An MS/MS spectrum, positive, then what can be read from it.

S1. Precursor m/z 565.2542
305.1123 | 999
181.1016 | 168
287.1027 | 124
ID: No confident match or formula. Observed at 4.1 min.

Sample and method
The study covers: Pseudomonas, Bacillus
Mass spectrometer: Q Exactive
Time: 96 h
Medium: LB agar
Data set: Pseud Bac timecourse 2
